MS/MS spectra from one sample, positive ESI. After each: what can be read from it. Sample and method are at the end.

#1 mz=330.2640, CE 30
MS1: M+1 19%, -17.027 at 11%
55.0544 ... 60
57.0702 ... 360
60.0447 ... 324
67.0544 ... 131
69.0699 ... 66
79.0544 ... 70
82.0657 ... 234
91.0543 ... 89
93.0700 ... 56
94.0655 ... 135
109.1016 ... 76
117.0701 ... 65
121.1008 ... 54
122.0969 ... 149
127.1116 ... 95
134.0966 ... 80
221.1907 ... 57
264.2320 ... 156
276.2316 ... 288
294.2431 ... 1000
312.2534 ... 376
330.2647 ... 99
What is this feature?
Likely formula C18H35NO4 ([M+H]+, ion C18H36NO4+). Retention 751 s.
Annotated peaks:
- 55.0544: C4H7+
- 57.0702: C4H9+
- 60.0447: C2H6NO+
- 67.0544: C5H7+
- 69.0699: C5H9+
- 79.0544: C6H7+
- 82.0657: C5H8N+
- 91.0543: C7H7+
- 93.0700: C7H9+
- 94.0655: C6H8N+
- 109.1016: C8H13+
- 117.0701: C9H9+
- 121.1008: C9H13+
- 122.0969: C8H12N+
- 127.1116: C8H15O+
- 134.0966: C9H12N+
- 221.1907: C15H25O+
- 264.2320: C17H30NO+
- 276.2316: C18H30NO+
- 294.2431: C18H32NO2+
- 312.2534: C18H34NO3+
- 330.2647: precursor

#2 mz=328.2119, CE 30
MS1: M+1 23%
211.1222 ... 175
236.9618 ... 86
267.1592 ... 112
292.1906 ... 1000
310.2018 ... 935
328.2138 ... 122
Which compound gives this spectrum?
Composition C17H30NO5+; not identified further. Retention 752 s.
Annotated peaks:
- 267.1592: C15H23O4+
- 292.1906: C17H26NO3+
- 310.2018: C17H28NO4+
- 328.2138: precursor

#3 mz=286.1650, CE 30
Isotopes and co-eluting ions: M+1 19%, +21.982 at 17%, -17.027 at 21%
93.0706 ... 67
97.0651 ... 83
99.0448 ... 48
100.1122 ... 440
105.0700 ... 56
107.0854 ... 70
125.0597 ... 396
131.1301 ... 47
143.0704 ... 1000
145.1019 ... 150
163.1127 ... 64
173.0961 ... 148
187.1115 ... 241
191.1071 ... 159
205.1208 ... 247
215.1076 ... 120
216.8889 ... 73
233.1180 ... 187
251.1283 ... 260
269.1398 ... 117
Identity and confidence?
Composition C14H24NO5+; not identified further. Retention 754 s.
Annotated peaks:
- 93.0706: C7H9+
- 97.0651: C6H9O+
- 99.0448: C5H7O2+
- 105.0700: C8H9+
- 107.0854: C8H11+
- 125.0597: C7H9O2+
- 143.0704: C7H11O3+
- 145.1019: C11H13+
- 163.1127: C11H15O+
- 173.0961: C12H13O+
- 187.1115: C13H15O+
- 191.1071: C12H15O2+
- 215.1076: C14H15O2+
- 233.1180: C14H17O3+
- 251.1283: C14H19O4+

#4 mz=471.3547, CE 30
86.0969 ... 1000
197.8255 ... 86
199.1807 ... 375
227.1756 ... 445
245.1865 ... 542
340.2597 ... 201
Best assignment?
Likely formula C24H46N4O5 ([M+H]+, ion C24H47N4O5+). Retention 751 s.
Annotated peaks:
- 86.0969: C5H12N+
- 199.1807: C11H23N2O+
- 227.1756: C12H23N2O2+
- 245.1865: C12H25N2O3+
- 340.2597: C18H34N3O3+

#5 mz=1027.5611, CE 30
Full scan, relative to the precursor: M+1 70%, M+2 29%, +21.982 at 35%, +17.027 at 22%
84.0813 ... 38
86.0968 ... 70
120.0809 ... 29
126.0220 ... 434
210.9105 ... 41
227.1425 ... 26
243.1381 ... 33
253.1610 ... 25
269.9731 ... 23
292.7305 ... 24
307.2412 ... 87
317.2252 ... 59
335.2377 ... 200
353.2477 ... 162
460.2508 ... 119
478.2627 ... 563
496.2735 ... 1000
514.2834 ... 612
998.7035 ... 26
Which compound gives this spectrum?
Composition C52H87N2O14S2+; not identified further. Class: Steroids and steroid derivatives. Retention 751 s.
Annotated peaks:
- 86.0968: C5H12N+
- 126.0220: C2H8NO3S+
- 307.2412: C15H35N2O2S+
- 317.2252: C16H33N2O2S+
- 460.2508: C26H38NO4S+
- 478.2627: C26H40NO5S+
- 496.2735: C26H42NO6S+
- 514.2834: C26H44NO7S+

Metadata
Acquired on: Thermo Q Exactive Orbitrap
Run type: pooled QC
Sample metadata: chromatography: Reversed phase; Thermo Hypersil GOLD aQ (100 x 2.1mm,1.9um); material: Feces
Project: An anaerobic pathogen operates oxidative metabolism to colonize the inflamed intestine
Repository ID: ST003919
